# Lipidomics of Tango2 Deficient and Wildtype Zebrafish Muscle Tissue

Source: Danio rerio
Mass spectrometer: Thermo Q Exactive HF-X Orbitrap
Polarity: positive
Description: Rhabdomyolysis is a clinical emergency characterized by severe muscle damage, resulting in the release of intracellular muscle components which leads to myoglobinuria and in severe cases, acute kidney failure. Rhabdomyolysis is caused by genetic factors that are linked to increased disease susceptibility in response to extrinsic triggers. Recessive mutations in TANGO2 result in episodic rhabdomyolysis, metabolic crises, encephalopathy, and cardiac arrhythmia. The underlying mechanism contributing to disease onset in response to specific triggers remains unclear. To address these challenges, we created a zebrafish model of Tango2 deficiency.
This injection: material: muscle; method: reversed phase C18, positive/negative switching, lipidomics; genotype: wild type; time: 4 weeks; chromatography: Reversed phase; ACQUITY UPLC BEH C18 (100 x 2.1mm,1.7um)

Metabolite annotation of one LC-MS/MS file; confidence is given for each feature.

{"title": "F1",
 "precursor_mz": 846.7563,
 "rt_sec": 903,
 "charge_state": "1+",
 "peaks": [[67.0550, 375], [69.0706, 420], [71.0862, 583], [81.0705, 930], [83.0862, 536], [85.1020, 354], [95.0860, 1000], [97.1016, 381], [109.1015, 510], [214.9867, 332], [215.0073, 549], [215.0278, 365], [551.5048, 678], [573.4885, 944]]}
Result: Lipid: TG 50:3 (C53H96O6, [M+NH4]+). Sum composition; the individual chains are not resolved.
Assigned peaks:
  67.0550: C5H7+
  69.0706: C5H9+
  71.0862: C5H11+
  81.0705: C6H9+
  83.0862: C6H11+
  85.1020: C6H13+
  95.0860: C7H11+
  97.1016: C7H13+
  109.1015: C8H13+
  551.5048: C35H67O4+
  573.4885: C37H65O4+

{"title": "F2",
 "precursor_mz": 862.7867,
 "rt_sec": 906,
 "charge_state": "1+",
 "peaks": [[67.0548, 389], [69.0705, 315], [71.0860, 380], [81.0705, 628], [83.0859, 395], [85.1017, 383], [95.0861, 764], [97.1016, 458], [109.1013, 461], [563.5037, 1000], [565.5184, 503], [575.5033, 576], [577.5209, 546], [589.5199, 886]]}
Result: triacylglycerol; TG 51:2; C54H100O6; [M+NH4]+.
Assigned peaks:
  67.0548: C5H7+
  69.0705: C5H9+
  71.0860: C5H11+
  81.0705: C6H9+
  83.0859: C6H11+
  85.1017: C6H13+
  95.0861: C7H11+
  97.1016: C7H13+
  109.1013: C8H13+
  563.5037: C36H67O4+
  577.5209: C37H69O4+
  589.5199: C38H69O4+

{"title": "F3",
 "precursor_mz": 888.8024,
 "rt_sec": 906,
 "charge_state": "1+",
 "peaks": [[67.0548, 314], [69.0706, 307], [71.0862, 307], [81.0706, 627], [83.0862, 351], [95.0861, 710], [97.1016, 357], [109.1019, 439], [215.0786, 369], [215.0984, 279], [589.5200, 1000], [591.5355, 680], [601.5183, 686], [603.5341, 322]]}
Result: Lipid: TG 53:3 (C56H102O6, [M+NH4]+).
Assigned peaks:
  67.0548: C5H7+
  69.0706: C5H9+
  71.0862: C5H11+
  81.0706: C6H9+
  83.0862: C6H11+
  95.0861: C7H11+
  97.1016: C7H13+
  109.1019: C8H13+
  589.5200: C38H69O4+
  591.5355: C38H71O4+

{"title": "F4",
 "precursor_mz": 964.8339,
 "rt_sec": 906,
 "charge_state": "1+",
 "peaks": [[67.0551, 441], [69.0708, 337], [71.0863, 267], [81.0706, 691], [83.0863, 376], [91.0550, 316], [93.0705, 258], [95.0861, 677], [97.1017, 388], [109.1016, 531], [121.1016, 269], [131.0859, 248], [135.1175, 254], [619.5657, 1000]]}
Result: [M+NH4]+ of TG 59:7, C62H106O6 (rule-based lipid annotation).
Assigned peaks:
  67.0551: C5H7+
  69.0708: C5H9+
  71.0863: C5H11+
  81.0706: C6H9+
  83.0863: C6H11+
  91.0550: C7H7+
  93.0705: C7H9+
  95.0861: C7H11+
  97.1017: C7H13+
  109.1016: C8H13+
  121.1016: C9H13+
  131.0859: C10H11+
  135.1175: C10H15+

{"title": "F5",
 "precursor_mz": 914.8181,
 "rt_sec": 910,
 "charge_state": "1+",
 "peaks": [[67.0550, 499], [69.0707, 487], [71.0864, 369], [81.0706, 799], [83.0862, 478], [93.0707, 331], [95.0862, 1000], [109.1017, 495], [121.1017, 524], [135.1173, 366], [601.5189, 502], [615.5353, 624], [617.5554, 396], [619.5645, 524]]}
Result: triacylglycerol; TG 55:4; C58H104O6; [M+NH4]+.
Assigned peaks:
  67.0550: C5H7+
  69.0707: C5H9+
  71.0864: C5H11+
  81.0706: C6H9+
  83.0862: C6H11+
  93.0707: C7H9+
  95.0862: C7H11+
  109.1017: C8H13+
  121.1017: C9H13+
  135.1173: C10H15+
  615.5353: C40H71O4+
  617.5554: C40H73O4+

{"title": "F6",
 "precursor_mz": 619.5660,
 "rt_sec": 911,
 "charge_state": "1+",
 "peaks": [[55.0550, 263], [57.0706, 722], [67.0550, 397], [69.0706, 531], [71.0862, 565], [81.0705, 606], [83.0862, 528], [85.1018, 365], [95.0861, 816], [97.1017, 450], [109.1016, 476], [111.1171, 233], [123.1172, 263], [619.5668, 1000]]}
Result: Likely formula C40H76O5 ([M+H-H2O]+, ion C40H75O4+). Likely class: Glycerolipids.
Assigned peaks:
  55.0550: C4H7+
  57.0706: C4H9+
  67.0550: C5H7+
  69.0706: C5H9+
  71.0862: C5H11+
  81.0705: C6H9+
  83.0862: C6H11+
  85.1018: C6H13+
  95.0861: C7H11+
  97.1017: C7H13+
  109.1016: C8H13+
  111.1171: C8H15+
  123.1172: C9H15+
  619.5668: C40H75O4+ (precursor)

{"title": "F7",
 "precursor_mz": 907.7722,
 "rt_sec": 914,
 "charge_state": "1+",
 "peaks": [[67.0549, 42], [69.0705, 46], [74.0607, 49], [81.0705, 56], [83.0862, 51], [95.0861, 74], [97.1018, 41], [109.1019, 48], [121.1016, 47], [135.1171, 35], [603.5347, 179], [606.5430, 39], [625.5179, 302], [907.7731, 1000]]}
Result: Likely formula C57H104O6 ([M+Na]+, ion C57H104NaO6+). Likely class: Glycerolipids.
Assigned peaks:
  67.0549: C5H7+
  69.0705: C5H9+
  81.0705: C6H9+
  83.0862: C6H11+
  95.0861: C7H11+
  97.1018: C7H13+
  109.1019: C8H13+
  121.1016: C9H13+
  135.1171: C10H15+
  603.5347: C37H72NaO4+
  625.5179: C39H70NaO4+
  907.7731: C57H104NaO6+ (precursor)

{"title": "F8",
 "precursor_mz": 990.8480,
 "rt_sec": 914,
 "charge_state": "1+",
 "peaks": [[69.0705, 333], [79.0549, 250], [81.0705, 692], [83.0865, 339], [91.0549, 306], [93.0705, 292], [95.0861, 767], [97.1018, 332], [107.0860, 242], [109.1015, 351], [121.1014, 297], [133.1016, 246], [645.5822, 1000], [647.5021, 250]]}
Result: Ion formula C64H112NO6+; adduct and structure open. Likely class: Glycerolipids.
Assigned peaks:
  69.0705: C5H9+
  79.0549: C6H7+
  81.0705: C6H9+
  83.0865: C6H11+
  91.0549: C7H7+
  93.0705: C7H9+
  95.0861: C7H11+
  97.1018: C7H13+
  107.0860: C8H11+
  109.1015: C8H13+
  121.1014: C9H13+
  133.1016: C10H13+
  645.5822: C42H77O4+

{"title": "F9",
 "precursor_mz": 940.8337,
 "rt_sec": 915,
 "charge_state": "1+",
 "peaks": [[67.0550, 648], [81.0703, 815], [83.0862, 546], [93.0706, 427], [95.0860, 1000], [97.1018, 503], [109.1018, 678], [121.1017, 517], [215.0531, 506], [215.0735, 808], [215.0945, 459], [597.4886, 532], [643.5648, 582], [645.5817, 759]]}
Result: Ion formula C60H110NO6+; adduct and structure open. Likely class: Glycerolipids.
Assigned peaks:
  67.0550: C5H7+
  81.0703: C6H9+
  83.0862: C6H11+
  93.0706: C7H9+
  95.0860: C7H11+
  97.1018: C7H13+
  109.1018: C8H13+
  121.1017: C9H13+
  215.0735: C16H9N+•
  215.0945: C13H13NO2+•
  597.4886: C39H65O4+

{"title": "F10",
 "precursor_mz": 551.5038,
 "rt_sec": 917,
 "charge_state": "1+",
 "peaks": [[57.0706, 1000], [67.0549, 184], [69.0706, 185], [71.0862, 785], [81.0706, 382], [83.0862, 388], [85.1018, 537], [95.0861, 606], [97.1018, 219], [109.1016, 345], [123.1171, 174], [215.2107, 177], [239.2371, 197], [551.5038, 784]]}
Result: Ion formula C35H67O4+; adduct and structure open. Likely class: Glycerolipids.
Assigned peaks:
  57.0706: C4H9+
  67.0549: C5H7+
  69.0706: C5H9+
  71.0862: C5H11+
  81.0706: C6H9+
  83.0862: C6H11+
  85.1018: C6H13+
  95.0861: C7H11+
  97.1018: C7H13+
  109.1016: C8H13+
  123.1171: C9H15+
  239.2371: C16H31O+
  551.5038: C35H67O4+ (precursor)

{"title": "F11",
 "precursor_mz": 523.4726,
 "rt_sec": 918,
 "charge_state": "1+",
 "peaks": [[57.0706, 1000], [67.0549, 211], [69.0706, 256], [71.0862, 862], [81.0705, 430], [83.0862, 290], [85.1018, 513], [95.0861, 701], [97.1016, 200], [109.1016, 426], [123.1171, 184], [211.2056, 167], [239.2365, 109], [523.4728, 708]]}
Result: Likely formula C33H64O5 ([M+H-H2O]+, ion C33H63O4+). Likely class: Glycerolipids.
Assigned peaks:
  57.0706: C4H9+
  67.0549: C5H7+
  69.0706: C5H9+
  71.0862: C5H11+
  81.0705: C6H9+
  83.0862: C6H11+
  85.1018: C6H13+
  95.0861: C7H11+
  97.1016: C7H13+
  109.1016: C8H13+
  123.1171: C9H15+
  523.4728: C33H63O4+ (precursor)

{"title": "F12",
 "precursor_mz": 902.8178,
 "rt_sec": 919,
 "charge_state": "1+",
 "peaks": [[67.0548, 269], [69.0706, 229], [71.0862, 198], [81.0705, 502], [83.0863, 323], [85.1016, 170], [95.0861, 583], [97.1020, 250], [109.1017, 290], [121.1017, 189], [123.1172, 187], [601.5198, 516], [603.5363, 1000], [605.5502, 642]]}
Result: triacylglycerol; TG 54:3; C57H104O6; [M+NH4]+.
Assigned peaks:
  67.0548: C5H7+
  69.0706: C5H9+
  71.0862: C5H11+
  81.0705: C6H9+
  83.0863: C6H11+
  85.1016: C6H13+
  95.0861: C7H11+
  97.1020: C7H13+
  109.1017: C8H13+
  121.1017: C9H13+
  123.1172: C9H15+
  601.5198: C39H69O4+
  603.5363: C39H71O4+
